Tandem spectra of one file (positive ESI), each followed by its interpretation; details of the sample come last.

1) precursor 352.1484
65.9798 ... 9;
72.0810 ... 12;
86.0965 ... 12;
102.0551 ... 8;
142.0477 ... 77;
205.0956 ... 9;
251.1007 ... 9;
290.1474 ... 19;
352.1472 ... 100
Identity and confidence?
Likely formula C14H23N3O6 ([M+Na]+, ion C14H23N3NaO6+). Estimated probability 0.92. Elutes at 1.7 min.
Annotated peaks: m/z 352.1472 C14H23N3NaO6+ precursor | m/z 290.1474 C13H21N3NaO3+ (CH2O3 lost) | m/z 251.1007 C10H16N2NaO4+ | m/z 205.0956 C9H14N2NaO2+ | m/z 142.0477 C4H9NNaO3+ | m/z 102.0551 C4H8NO2+ | m/z 86.0965 C5H12N+ | m/z 72.0810 C4H10N+

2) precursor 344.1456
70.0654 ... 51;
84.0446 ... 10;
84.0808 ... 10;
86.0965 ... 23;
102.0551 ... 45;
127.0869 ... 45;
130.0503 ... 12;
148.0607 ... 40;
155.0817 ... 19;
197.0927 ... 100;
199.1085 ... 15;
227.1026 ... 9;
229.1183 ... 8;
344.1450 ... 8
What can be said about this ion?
Likely formula C14H21N3O7 ([M+H]+, ion C14H22N3O7+). Estimated probability 0.99. Elutes at 1.8 min.
Annotated peaks: m/z 344.1450 C14H22N3O7+ precursor | m/z 229.1183 C10H17N2O4+ | m/z 227.1026 C10H15N2O4+ | m/z 199.1085 C9H15N2O3+ | m/z 197.0927 C9H13N2O3+ | m/z 155.0817 C7H11N2O2+ | m/z 148.0607 C5H10NO4+ | m/z 130.0503 C5H8NO3+ | m/z 127.0869 C6H11N2O+ | m/z 102.0551 C4H8NO2+ | m/z 86.0965 C5H12N+ | m/z 84.0808 C5H10N+ | m/z 84.0446 C4H6NO+ | m/z 70.0654 C4H8N+

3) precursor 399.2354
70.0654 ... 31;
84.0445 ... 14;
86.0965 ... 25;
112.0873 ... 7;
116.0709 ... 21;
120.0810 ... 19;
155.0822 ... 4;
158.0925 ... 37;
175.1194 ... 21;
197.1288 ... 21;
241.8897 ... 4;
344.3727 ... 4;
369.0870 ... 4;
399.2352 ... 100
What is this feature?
Likely formula C17H30N6O5 ([M+H]+, ion C17H31N6O5+). Likely class: Polypeptides. Estimated probability 0.93. Elutes at 1.8 min.
Possible structures for C17H30N6O5 [M+H]+ (probability): Pyroglutamylisoleucylarginine, CCC(C)C(NC(=O)C1CCC(=O)N1)C(=O)NC(CCCN=C(N)N)C(=O)O: 0.21 | CC(C)CC(NC(=O)C1CCC(=O)N1)C(=O)NC(CCCN=C(N)N)C(=O)O: 0.13 | not listed: 0.66
Annotated peaks: m/z 399.2352 C17H31N6O5+ precursor | m/z 197.1288 C10H17N2O2+ | m/z 175.1194 C6H15N4O2+ | m/z 158.0925 C6H12N3O2+ | m/z 155.0822 C7H11N2O2+ | m/z 120.0810 C8H10N+ | m/z 116.0709 C5H10NO2+ | m/z 112.0873 C5H10N3+ | m/z 86.0965 C5H12N+ | m/z 84.0445 C4H6NO+ | m/z 70.0654 C4H8N+

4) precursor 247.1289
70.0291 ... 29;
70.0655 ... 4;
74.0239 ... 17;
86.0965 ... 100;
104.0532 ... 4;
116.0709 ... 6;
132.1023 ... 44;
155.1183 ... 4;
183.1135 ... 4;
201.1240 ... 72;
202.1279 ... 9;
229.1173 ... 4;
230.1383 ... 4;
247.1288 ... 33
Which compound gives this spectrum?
Likely formula C10H18N2O5 ([M+H]+, ion C10H19N2O5+). Estimated probability 0.99. Elutes at 1.9 min.
Possible structures for C10H18N2O5 [M+H]+ (probability): beta-Aspartylleucine, CC(C)CC(NC(=O)CC(N)C(=O)O)C(=O)O: 0.43 | Asp-Ile, CCC(C)C(NC(=O)C(N)CC(=O)O)C(=O)O: 0.03 | not listed: 0.54
Annotated peaks: m/z 247.1288 C10H19N2O5+ precursor | m/z 201.1240 C9H17N2O3+ (CH2O2 lost) | m/z 183.1135 C9H15N2O2+ (CH2O2 + H2O lost) | m/z 155.1183 C8H15N2O+ (C2H4O4 lost) | m/z 132.1023 C6H14NO2+ | m/z 116.0709 C5H10NO2+ | m/z 86.0965 C5H12N+ | m/z 74.0239 C2H4NO2+ | m/z 70.0655 C4H8N+ | m/z 70.0291 C3H4NO+

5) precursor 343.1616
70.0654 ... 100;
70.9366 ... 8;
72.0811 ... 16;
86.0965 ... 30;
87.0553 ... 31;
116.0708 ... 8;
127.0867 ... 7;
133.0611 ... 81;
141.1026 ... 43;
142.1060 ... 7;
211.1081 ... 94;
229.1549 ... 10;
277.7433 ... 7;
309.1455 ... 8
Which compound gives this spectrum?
Likely formula C14H22N4O6 ([M+H]+, ion C14H23N4O6+). Estimated probability 0.94. Elutes at 2.0 min.
Annotated peaks: m/z 229.1549 C11H21N2O3+ | m/z 211.1081 C10H15N2O3+ | m/z 141.1026 C7H13N2O+ | m/z 133.0611 C4H9N2O3+ | m/z 127.0867 C6H11N2O+ | m/z 116.0708 C5H10NO2+ | m/z 87.0553 C3H7N2O+ | m/z 86.0965 C5H12N+ | m/z 72.0811 C4H10N+ | m/z 70.0654 C4H8N+

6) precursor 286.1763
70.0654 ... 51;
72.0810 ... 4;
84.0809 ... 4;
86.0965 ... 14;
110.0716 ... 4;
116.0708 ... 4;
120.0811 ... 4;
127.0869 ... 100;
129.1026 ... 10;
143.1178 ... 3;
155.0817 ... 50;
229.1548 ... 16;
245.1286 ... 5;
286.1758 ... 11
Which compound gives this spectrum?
Likely formula C13H23N3O4 ([M+H]+, ion C13H24N3O4+). Estimated probability 0.98. Elutes at 2.1 min.
Possible structures for C13H23N3O4 [M+H]+ (probability): Gly-Pro-Ile, CCC(C)C(NC(=O)C1CCCN1C(=O)CN)C(=O)O: 0.16 | Gly-Pro-Leu, CC(C)CC(NC(=O)C1CCCN1C(=O)CN)C(=O)O: 0.10 | not listed: 0.74
Annotated peaks: m/z 286.1758 C13H24N3O4+ precursor | m/z 229.1548 C11H21N2O3+ (C2H3NO lost) | m/z 155.0817 C7H11N2O2+ | m/z 129.1026 C6H13N2O+ | m/z 127.0869 C6H11N2O+ | m/z 120.0811 C8H10N+ | m/z 110.0716 C5H8N3+ | m/z 86.0965 C5H12N+ | m/z 72.0810 C4H10N+ | m/z 70.0654 C4H8N+

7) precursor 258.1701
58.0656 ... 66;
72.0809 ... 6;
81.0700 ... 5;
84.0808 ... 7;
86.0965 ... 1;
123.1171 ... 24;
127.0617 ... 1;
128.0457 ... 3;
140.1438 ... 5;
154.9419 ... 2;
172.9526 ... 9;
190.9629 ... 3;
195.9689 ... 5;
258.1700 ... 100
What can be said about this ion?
Likely formula C13H23NO4 ([M+H]+, ion C13H24NO4+). Estimated probability 0.97. Elutes at 2.2 min.
Possible structures for C13H23NO4 [M+H]+ (probability): 4-oxo-4-(2,2,6,6-tetramethylpiperidin-4-yl)oxybutanoic acid, CC1(C)CC(OC(=O)CCC(=O)O)CC(C)(C)N1: 0.39 | COC(=O)CC(=O)OC1CC(C)(C)NC(C)(C)C1: 0.07 | not listed: 0.54
Annotated peaks: m/z 258.1700 C13H24NO4+ precursor | m/z 140.1438 C9H18N+ | m/z 123.1171 C9H15+ | m/z 84.0808 C5H10N+ | m/z 81.0700 C6H9+ | m/z 72.0809 C4H10N+ | m/z 58.0656 C3H8N+

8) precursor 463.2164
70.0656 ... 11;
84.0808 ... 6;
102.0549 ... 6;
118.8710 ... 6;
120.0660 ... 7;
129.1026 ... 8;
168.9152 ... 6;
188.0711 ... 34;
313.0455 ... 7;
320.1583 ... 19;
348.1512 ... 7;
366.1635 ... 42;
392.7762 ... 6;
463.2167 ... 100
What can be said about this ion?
Likely formula C20H32N4O7 ([M+Na]+, ion C20H32N4NaO7+). Likely class: Polypeptides. This ion alone may not settle the call. Estimated probability 0.91. Elutes at 2.3 min.
Annotated peaks: m/z 463.2167 C20H32N4NaO7+ precursor | m/z 366.1635 C15H25N3NaO6+ (C5H7NO lost) | m/z 320.1583 C14H23N3NaO4+ | m/z 188.0711 C11H10NO2+ | m/z 129.1026 C6H13N2O+ | m/z 120.0660 C4H10NO3+ | m/z 102.0549 C4H8NO2+ | m/z 84.0808 C5H10N+ | m/z 70.0656 C4H8N+

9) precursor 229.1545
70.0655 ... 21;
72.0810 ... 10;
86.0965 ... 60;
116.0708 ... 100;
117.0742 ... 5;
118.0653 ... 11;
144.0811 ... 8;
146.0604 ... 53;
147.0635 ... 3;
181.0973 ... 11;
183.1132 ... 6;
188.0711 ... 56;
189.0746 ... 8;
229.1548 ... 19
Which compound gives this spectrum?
Likely formula C11H20N2O3 ([M+H]+, ion C11H21N2O3+). Likely class: Carboxylic acids and derivatives. Estimated probability 0.99. Elutes at 2.3 min.
Possible structures for C11H20N2O3 [M+H]+ (probability): Leucylproline, CC(C)CC(N)C(=O)N1CCCC1C(=O)O: 0.07 | H-Ile-Pro-OH, CCC(C)C(N)C(=O)N1CCCC1C(=O)O: 0.04 | not listed: 0.89
Annotated peaks: m/z 229.1548 C11H21N2O3+ precursor | m/z 183.1132 C9H15N2O2+ (C2H6O lost) | m/z 181.0973 C9H13N2O2+ (C2H8O lost) | m/z 144.0811 C10H10N+ (CH11NO3 lost) | m/z 118.0653 C8H8N+ | m/z 116.0708 C5H10NO2+ | m/z 86.0965 C5H12N+ | m/z 72.0810 C4H10N+ | m/z 70.0655 C4H8N+

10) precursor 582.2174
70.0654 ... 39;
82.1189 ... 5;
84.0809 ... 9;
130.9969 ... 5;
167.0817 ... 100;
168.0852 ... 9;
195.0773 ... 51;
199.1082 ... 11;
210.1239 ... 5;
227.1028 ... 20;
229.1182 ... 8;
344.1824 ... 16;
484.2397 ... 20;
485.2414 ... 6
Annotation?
Likely formula C21H36N5O12P ([M+H]+, ion C21H37N5O12P+). Estimated probability 0.96. Elutes at 2.3 min.
Annotated peaks: m/z 484.2397 C21H34N5O8+ (H3PO4 lost) | m/z 229.1182 C10H17N2O4+ | m/z 227.1028 C10H15N2O4+ | m/z 210.1239 C10H16N3O2+ | m/z 199.1082 C9H15N2O3+ | m/z 167.0817 C8H11N2O2+ | m/z 130.9969 C4H3O5+ | m/z 84.0809 C5H10N+ | m/z 70.0654 C4H8N+

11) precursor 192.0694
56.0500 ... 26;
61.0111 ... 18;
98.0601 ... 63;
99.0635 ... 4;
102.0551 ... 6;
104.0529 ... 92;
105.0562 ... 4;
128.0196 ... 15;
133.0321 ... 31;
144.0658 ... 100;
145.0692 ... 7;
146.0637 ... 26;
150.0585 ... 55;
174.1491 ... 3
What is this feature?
[M+H]+, C7H13NO3S, CSCCC(NC(C)=O)C(=O)O, N-acetyl-dl-methionine [level 2] The spectrum does not separate it from CCCC(=O)NC(CS)C(=O)O. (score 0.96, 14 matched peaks). Elutes at 2.4 min.
Annotated peaks: m/z 150.0585 C5H12NO2S+ (C2H2O lost) | m/z 146.0637 C6H12NOS+ (CH2O2 lost) | m/z 144.0658 C6H10NO3+ (CH4S lost) | m/z 133.0321 C5H9O2S+ (C2H5NO lost) | m/z 104.0529 C4H10NS+ (C3H4O3 lost) | m/z 102.0551 C4H8NO2+ (C3H6OS lost) | m/z 98.0601 C5H8NO+ (C2H6O2S lost) | m/z 61.0111 C2H5S+ | m/z 56.0500 C3H6N+

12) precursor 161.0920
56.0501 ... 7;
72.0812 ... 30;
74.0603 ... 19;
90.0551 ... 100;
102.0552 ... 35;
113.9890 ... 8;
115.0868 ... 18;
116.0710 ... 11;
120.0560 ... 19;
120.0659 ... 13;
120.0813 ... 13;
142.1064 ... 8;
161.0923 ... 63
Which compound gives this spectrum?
The ion is C6H13N2O3+. Estimated probability 1.00. Elutes at 2.4 min.
Annotated peaks: m/z 161.0923 C6H13N2O3+ precursor | m/z 120.0659 C4H10NO3+ (C2H3N lost) | m/z 116.0710 C5H10NO2+ (CH3NO lost) | m/z 115.0868 C5H11N2O+ (CH2O2 lost) | m/z 102.0552 C4H8NO2+ (C2H5NO lost) | m/z 90.0551 C3H8NO2+ (C3H5NO lost) | m/z 74.0603 C3H8NO+ (C3H5NO2 lost) | m/z 72.0812 C4H10N+ (C2H3NO3 lost) | m/z 56.0501 C3H6N+

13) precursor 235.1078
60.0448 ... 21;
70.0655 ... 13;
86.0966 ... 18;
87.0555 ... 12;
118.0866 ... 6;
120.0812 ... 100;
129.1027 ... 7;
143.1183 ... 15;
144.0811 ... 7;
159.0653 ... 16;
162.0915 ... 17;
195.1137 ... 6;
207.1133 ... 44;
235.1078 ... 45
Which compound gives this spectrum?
The ion is C12H15N2O3+. Likely class: Carboxylic acids and derivatives. Estimated probability 1.00. Elutes at 2.4 min.
Annotated peaks: m/z 235.1078 C12H15N2O3+ precursor | m/z 207.1133 C11H15N2O2+ (CO lost) | m/z 162.0915 C10H12NO+ (C2H3NO2 lost) | m/z 144.0811 C10H10N+ (C2H5NO3 lost) | m/z 120.0812 C8H10N+ | m/z 87.0555 C3H7N2O+ | m/z 70.0655 C4H8N+ | m/z 60.0448 C2H6NO+

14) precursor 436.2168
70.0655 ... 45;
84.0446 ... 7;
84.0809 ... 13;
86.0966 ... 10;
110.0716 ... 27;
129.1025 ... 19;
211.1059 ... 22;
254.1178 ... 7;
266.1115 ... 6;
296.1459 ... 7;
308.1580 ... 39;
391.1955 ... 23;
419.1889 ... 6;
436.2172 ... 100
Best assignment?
Likely formula C18H31N5O6 ([M+Na]+, ion C18H31N5NaO6+). Likely class: Polypeptides. Estimated probability 0.94. Elutes at 2.4 min.
Annotated peaks: m/z 436.2172 C18H31N5NaO6+ precursor | m/z 419.1889 C18H28N4NaO6+ (NH3 lost) | m/z 391.1955 C17H28N4NaO5+ (CH3NO lost) | m/z 266.1115 C10H17N3NaO4+ | m/z 254.1178 C16H16NO2+ | m/z 211.1059 C8H16N2NaO3+ | m/z 129.1025 C6H13N2O+ | m/z 110.0716 C5H8N3+ | m/z 86.0966 C5H12N+ | m/z 84.0809 C5H10N+ | m/z 84.0446 C4H6NO+ | m/z 70.0655 C4H8N+

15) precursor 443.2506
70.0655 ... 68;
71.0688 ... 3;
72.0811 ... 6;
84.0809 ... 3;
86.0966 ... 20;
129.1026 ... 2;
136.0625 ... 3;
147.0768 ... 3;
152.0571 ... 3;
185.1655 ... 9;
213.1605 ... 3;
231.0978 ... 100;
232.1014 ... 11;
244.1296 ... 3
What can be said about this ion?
Likely formula C20H34N4O7 ([M+H]+, ion C20H35N4O7+). Estimated probability 0.99. Elutes at 2.5 min.
Annotated peaks: m/z 231.0978 C9H15N2O5+ | m/z 185.1655 C10H21N2O+ | m/z 86.0966 C5H12N+ | m/z 72.0811 C4H10N+ | m/z 70.0655 C4H8N+

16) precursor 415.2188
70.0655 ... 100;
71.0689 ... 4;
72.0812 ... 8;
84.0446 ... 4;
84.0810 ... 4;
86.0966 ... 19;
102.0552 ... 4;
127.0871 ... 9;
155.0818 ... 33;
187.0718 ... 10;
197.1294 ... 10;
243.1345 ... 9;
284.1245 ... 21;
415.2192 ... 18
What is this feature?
Likely formula C18H30N4O7 ([M+H]+, ion C18H31N4O7+). Likely class: Polypeptides. Estimated probability 0.99. Elutes at 2.5 min.
Possible structures for C18H30N4O7 [M+H]+ (probability): CCC(C)C(NC(=O)C(CCC(=O)O)NC(=O)CNC(=O)C1CCCN1)C(=O)O (in silico): 0.10 | CC(C)CC(NC(=O)C(CCC(=O)O)NC(=O)CNC(=O)C1CCCN1)C(=O)O (in silico): 0.09 | not listed: 0.81
Annotated peaks: m/z 415.2192 C18H31N4O7+ precursor | m/z 284.1245 C12H18N3O5+ | m/z 243.1345 C11H19N2O4+ | m/z 197.1294 C10H17N2O2+ | m/z 187.0718 C7H11N2O4+ | m/z 155.0818 C7H11N2O2+ | m/z 127.0871 C6H11N2O+ | m/z 86.0966 C5H12N+ | m/z 84.0810 C5H10N+ | m/z 84.0446 C4H6NO+ | m/z 72.0812 C4H10N+ | m/z 70.0655 C4H8N+

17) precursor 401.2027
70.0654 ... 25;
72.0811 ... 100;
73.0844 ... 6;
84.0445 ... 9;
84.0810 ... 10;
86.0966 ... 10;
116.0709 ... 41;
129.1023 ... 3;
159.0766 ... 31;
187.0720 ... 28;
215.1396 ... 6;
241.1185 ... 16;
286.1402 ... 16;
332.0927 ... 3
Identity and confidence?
Likely formula C17H28N4O7 ([M+H]+, ion C17H29N4O7+). Estimated probability 0.98. Elutes at 2.6 min.
Annotated peaks: m/z 286.1402 C12H20N3O5+ | m/z 241.1185 C11H17N2O4+ | m/z 215.1396 C10H19N2O3+ | m/z 187.0720 C7H11N2O4+ | m/z 159.0766 C6H11N2O3+ | m/z 116.0709 C5H10NO2+ | m/z 86.0966 C5H12N+ | m/z 84.0810 C5H10N+ | m/z 84.0445 C4H6NO+ | m/z 72.0811 C4H10N+ | m/z 70.0654 C4H8N+

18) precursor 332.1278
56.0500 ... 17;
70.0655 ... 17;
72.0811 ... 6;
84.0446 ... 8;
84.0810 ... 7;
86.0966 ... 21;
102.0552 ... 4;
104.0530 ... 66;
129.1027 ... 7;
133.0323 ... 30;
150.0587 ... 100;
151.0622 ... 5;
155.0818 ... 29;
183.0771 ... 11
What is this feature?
Likely formula C13H21N3O5S ([M+H]+, ion C13H22N3O5S+). Estimated probability 0.97. Elutes at 2.6 min.
Possible structures (probability): CSCCC(NC(=O)C(C)NC(=O)C1CCC(=O)N1)C(=O)O as [M+H]+ (in silico): 0.19 | Glu-Ala-Met, CSCCC(NC(=O)C(C)NC(=O)C(N)CCC(=O)O)C(=O)O as [M+H-H2O]+: 0.07 | not listed: 0.74
Annotated peaks: m/z 183.0771 C8H11N2O3+ | m/z 155.0818 C7H11N2O2+ | m/z 150.0587 C5H12NO2S+ | m/z 133.0323 C5H9O2S+ | m/z 129.1027 C6H13N2O+ | m/z 104.0530 C4H10NS+ | m/z 102.0552 C4H8NO2+ | m/z 86.0966 C5H12N+ | m/z 84.0810 C5H10N+ | m/z 84.0446 C4H6NO+ | m/z 72.0811 C4H10N+ | m/z 70.0655 C4H8N+ | m/z 56.0500 C3H6N+

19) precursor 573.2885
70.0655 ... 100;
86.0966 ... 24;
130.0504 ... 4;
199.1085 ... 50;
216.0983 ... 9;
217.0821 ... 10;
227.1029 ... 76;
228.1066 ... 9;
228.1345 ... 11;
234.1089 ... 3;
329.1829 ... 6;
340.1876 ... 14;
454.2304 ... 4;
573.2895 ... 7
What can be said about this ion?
Likely formula C24H40N6O10 ([M+H]+, ion C24H41N6O10+). Likely class: Polypeptides. Estimated probability 0.98. Elutes at 2.6 min.
Possible structures for C24H40N6O10 [M+H]+ (probability): CC(C)CC(NC(=O)C(CCC(=O)O)NC(=O)C1CCCN1)C(=O)NC(CC(N)=O)C(=O)NC(C(=O)O)C(C)O (in silico): 0.09 | CCC(C)C(NC(=O)C(CCC(=O)O)NC(=O)C1CCCN1)C(=O)NC(CC(N)=O)C(=O)NC(C(=O)O)C(C)O (in silico): 0.03 | not listed: 0.88
Annotated peaks: m/z 573.2895 C24H41N6O10+ precursor | m/z 340.1876 C16H26N3O5+ | m/z 228.1345 C10H18N3O3+ | m/z 227.1029 C10H15N2O4+ | m/z 217.0821 C8H13N2O5+ | m/z 216.0983 C8H14N3O4+ | m/z 199.1085 C9H15N2O3+ | m/z 86.0966 C5H12N+ | m/z 70.0655 C4H8N+

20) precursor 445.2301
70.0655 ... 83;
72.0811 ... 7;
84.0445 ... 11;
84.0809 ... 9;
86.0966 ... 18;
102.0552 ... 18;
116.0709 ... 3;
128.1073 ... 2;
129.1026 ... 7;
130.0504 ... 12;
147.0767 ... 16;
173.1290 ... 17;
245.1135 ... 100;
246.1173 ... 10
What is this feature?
Likely formula C19H32N4O8 ([M+H]+, ion C19H33N4O8+). Likely class: Polypeptides. Estimated probability 0.99. Elutes at 2.7 min.
Annotated peaks: m/z 245.1135 C10H17N2O5+ | m/z 173.1290 C8H17N2O2+ | m/z 147.0767 C5H11N2O3+ | m/z 130.0504 C5H8NO3+ | m/z 129.1026 C6H13N2O+ | m/z 102.0552 C4H8NO2+ | m/z 86.0966 C5H12N+ | m/z 84.0809 C5H10N+ | m/z 84.0445 C4H6NO+ | m/z 72.0811 C4H10N+ | m/z 70.0655 C4H8N+

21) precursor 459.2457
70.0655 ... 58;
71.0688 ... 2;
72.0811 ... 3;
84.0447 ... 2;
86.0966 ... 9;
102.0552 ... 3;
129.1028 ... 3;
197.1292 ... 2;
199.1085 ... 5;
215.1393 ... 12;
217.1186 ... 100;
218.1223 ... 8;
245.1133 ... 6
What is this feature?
The ion is C20H35N4O8+. Likely class: Polypeptides. Estimated probability 0.99. Elutes at 2.7 min.
Annotated peaks: m/z 245.1133 C10H17N2O5+ | m/z 217.1186 C9H17N2O4+ | m/z 215.1393 C10H19N2O3+ | m/z 199.1085 C9H15N2O3+ | m/z 86.0966 C5H12N+ | m/z 70.0655 C4H8N+

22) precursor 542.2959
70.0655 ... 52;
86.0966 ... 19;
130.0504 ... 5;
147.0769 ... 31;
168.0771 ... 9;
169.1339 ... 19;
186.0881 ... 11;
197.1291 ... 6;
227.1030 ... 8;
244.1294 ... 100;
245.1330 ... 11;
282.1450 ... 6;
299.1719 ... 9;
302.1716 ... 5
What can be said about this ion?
Likely formula C23H39N7O8 ([M+H]+, ion C23H40N7O8+). Likely class: Polypeptides. Estimated probability 0.97. Elutes at 2.7 min.
Possible structures for C23H39N7O8 [M+H]+ (probability): CC(C)CC(NC(=O)CNC(=O)C(N)CCC(N)=O)C(=O)N1CCCC1C(=O)NC(CCC(N)=O)C(=O)O (in silico): 0.10 | CCC(C)C(NC(=O)CNC(=O)C(N)CCC(N)=O)C(=O)N1CCCC1C(=O)NC(CCC(N)=O)C(=O)O (in silico): 0.03 | not listed: 0.87
Annotated peaks: m/z 282.1450 C13H20N3O4+ | m/z 244.1294 C10H18N3O4+ | m/z 227.1030 C10H15N2O4+ | m/z 197.1291 C10H17N2O2+ | m/z 186.0881 C7H12N3O3+ | m/z 169.1339 C9H17N2O+ | m/z 168.0771 C7H10N3O2+ | m/z 147.0769 C5H11N2O3+ | m/z 130.0504 C5H8NO3+ | m/z 86.0966 C5H12N+ | m/z 70.0655 C4H8N+

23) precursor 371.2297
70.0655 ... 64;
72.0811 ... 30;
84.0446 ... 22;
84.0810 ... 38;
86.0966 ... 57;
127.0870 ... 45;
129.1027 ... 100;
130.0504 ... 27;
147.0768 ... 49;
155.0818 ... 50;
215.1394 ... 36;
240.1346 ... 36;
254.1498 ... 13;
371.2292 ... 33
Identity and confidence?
The ion is C17H31N4O5+. Estimated probability 0.97. Elutes at 2.8 min.
Annotated peaks: m/z 371.2292 C17H31N4O5+ precursor | m/z 254.1498 C12H20N3O3+ | m/z 240.1346 C11H18N3O3+ | m/z 215.1394 C10H19N2O3+ | m/z 155.0818 C7H11N2O2+ | m/z 147.0768 C5H11N2O3+ | m/z 130.0504 C5H8NO3+ | m/z 129.1027 C6H13N2O+ | m/z 127.0870 C6H11N2O+ | m/z 86.0966 C5H12N+ | m/z 84.0810 C5H10N+ | m/z 84.0446 C4H6NO+ | m/z 72.0811 C4H10N+ | m/z 70.0655 C4H8N+

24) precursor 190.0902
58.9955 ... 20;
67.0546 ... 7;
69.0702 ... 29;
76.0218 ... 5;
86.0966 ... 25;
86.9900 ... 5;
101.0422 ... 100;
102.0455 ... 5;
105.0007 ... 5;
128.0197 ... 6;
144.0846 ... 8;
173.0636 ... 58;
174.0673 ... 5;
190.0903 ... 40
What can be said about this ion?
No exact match. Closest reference: S-allyl-L-cysteine, C=CCSCC(N)C(=O)O ([M+H]+ 162.0583), shifted by +28.0313 (+C2H4). So [M+H]+ of C8H15NO2S. The formula is firmer than the structure. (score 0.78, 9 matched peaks). Elutes at 2.8 min.
Annotated peaks: m/z 190.0903 C8H16NO2S+ precursor | m/z 173.0636 C8H13O2S+ (NH3 lost) | m/z 144.0846 C7H14NS+ (CH2O2 lost) | m/z 101.0422 C5H9S+ (C3H7NO2 lost) | m/z 86.9900 C3H3OS+ | m/z 76.0218 C2H6NS+ | m/z 69.0702 C5H9+ | m/z 58.9955 C2H3S+

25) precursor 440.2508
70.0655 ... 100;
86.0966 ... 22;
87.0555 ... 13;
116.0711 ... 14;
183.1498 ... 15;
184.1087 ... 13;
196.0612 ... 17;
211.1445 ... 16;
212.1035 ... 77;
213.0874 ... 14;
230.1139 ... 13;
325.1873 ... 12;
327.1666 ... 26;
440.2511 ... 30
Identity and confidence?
Likely formula C20H33N5O6 ([M+H]+, ion C20H34N5O6+). Estimated probability 0.99. Elutes at 2.8 min.
Possible structures for C20H33N5O6 [M+H]+ (probability): CCC(C)C(N)C(=O)N1CCCC1C(=O)NC(CC(N)=O)C(=O)N1CCCC1C(=O)O (in silico): 0.13 | not listed: 0.87
Annotated peaks: m/z 440.2511 C20H34N5O6+ precursor | m/z 327.1666 C14H23N4O5+ | m/z 325.1873 C15H25N4O4+ | m/z 230.1139 C9H16N3O4+ | m/z 213.0874 C9H13N2O4+ | m/z 212.1035 C9H14N3O3+ | m/z 211.1445 C11H19N2O2+ | m/z 184.1087 C8H14N3O2+ | m/z 183.1498 C10H19N2O+ | m/z 116.0711 C5H10NO2+ | m/z 87.0555 C3H7N2O+ | m/z 86.0966 C5H12N+ | m/z 70.0655 C4H8N+

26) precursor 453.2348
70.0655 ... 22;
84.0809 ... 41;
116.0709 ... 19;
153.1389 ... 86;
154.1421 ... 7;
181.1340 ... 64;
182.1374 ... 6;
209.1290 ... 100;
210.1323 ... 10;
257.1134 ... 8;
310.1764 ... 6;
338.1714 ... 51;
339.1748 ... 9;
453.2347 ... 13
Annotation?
Likely formula C21H32N4O7 ([M+H]+, ion C21H33N4O7+). Likely class: Polypeptides. Estimated probability 0.92. Elutes at 2.9 min.
Annotated peaks: m/z 453.2347 C21H33N4O7+ precursor | m/z 338.1714 C16H24N3O5+ | m/z 310.1764 C15H24N3O4+ | m/z 257.1134 C11H17N2O5+ | m/z 209.1290 C11H17N2O2+ | m/z 181.1340 C10H17N2O+ | m/z 153.1389 C9H17N2+ | m/z 116.0709 C5H10NO2+ | m/z 84.0809 C5H10N+ | m/z 70.0655 C4H8N+

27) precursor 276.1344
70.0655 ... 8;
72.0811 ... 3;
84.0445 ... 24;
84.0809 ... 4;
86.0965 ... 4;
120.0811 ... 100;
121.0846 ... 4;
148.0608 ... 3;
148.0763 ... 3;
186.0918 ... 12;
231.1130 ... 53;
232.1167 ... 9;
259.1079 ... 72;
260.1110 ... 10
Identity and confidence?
The ion is C14H18N3O3+. Likely class: Carboxylic acids and derivatives. Estimated probability 1.00. Elutes at 2.9 min.
Possible structures for C14H17N3O3 [M+H]+ (probability): Cyclo(S-Phe-S-Gln), NC(=O)CCC1NC(=O)C(Cc2ccccc2)NC1=O: 0.30 | not listed: 0.70
Annotated peaks: m/z 259.1079 C14H15N2O3+ (NH3 lost) | m/z 231.1130 C13H15N2O2+ (CH3NO lost) | m/z 186.0918 C12H12NO+ (C2H6N2O2 lost) | m/z 120.0811 C8H10N+ | m/z 86.0965 C5H12N+ | m/z 84.0445 C4H6NO+ | m/z 70.0655 C4H8N+

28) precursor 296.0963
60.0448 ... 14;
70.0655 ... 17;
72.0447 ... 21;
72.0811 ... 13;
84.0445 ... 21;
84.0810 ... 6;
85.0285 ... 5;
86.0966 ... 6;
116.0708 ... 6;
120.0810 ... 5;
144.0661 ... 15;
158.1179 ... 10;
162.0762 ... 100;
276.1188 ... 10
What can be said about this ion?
Likely formula C10H17NO9 ([M+H]+, ion C10H18NO9+). Estimated probability 0.95. Elutes at 3.0 min.
Possible structures for C10H17NO9 [M+H]+ (probability): malyl alpha-glucosaminide, NC1C(OC(CC(=O)O)C(=O)O)OC(CO)C(O)C1O: 0.44 | NC1C(OC(=O)C(O)CC(=O)O)OC(CO)C(O)C1O: 0.07 | not listed: 0.49
Annotated peaks: m/z 162.0762 C6H12NO4+ | m/z 144.0661 C6H10NO3+ | m/z 120.0810 C8H10N+ | m/z 116.0708 C5H10NO2+ | m/z 86.0966 C5H12N+ | m/z 85.0285 C4H5O2+ | m/z 84.0810 C5H10N+ | m/z 84.0445 C4H6NO+ | m/z 72.0811 C4H10N+ | m/z 72.0447 C3H6NO+ | m/z 70.0655 C4H8N+ | m/z 60.0448 C2H6NO+

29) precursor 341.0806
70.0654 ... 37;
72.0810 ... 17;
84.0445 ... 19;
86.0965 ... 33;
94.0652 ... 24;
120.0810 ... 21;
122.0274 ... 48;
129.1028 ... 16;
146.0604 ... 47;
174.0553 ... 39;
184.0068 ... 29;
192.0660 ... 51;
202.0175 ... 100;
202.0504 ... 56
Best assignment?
Likely formula C14H16N2O6S ([M+H]+, ion C14H17N2O6S+). Likely class: Carboxylic acids and derivatives. Estimated probability 0.99. Elutes at 3.0 min.
Annotated peaks: m/z 202.0504 C11H8NO3+ | m/z 202.0175 C7H8NO4S+ | m/z 192.0660 C10H10NO3+ | m/z 184.0068 C7H6NO3S+ | m/z 174.0553 C10H8NO2+ | m/z 146.0604 C9H8NO+ | m/z 129.1028 C6H13N2O+ | m/z 122.0274 C3H8NO2S+ | m/z 120.0810 C8H10N+ | m/z 94.0652 C6H8N+ | m/z 86.0965 C5H12N+ | m/z 84.0445 C4H6NO+ | m/z 72.0810 C4H10N+ | m/z 70.0654 C4H8N+

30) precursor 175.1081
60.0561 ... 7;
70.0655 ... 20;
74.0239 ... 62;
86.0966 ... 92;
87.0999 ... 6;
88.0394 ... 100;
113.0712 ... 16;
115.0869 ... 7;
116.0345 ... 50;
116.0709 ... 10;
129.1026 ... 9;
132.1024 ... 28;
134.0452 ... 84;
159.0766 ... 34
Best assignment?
Likely formula C7H14N2O3 ([M+H]+, ion C7H15N2O3+). Likely class: Carboxylic acids and derivatives. Estimated probability 0.96. Elutes at 3.1 min.
Possible structures for C7H14N2O3 [M+H]+ (probability): CC(C)CC(NC(N)=O)C(=O)O: 0.21 | not listed: 0.79
Annotated peaks: m/z 159.0766 C6H11N2O3+ (CH4 lost) | m/z 132.1024 C6H14NO2+ (HNCO lost) | m/z 129.1026 C6H13N2O+ (CH2O2 lost) | m/z 116.0709 C5H10NO2+ (C2H5NO lost) | m/z 116.0345 C4H6NO3+ (C3H9N lost) | m/z 115.0869 C5H11N2O+ (C2H4O2 lost) | m/z 113.0712 C5H9N2O+ (C2H6O2 lost) | m/z 88.0394 C3H6NO2+ (C4H9NO lost) | m/z 86.0966 C5H12N+ (C2H3NO3 lost) | m/z 74.0239 C2H4NO2+ | m/z 70.0655 C4H8N+

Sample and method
Organism or sample type: Staphylococcus aureus
MS platform: Q Exactive
Preparation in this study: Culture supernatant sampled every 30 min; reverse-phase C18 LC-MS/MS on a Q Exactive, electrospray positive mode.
Strain: USA300
Method: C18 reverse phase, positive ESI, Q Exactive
Time: 210 min
Medium: RPMI + 10% LB
Material: culture supernatant
Title: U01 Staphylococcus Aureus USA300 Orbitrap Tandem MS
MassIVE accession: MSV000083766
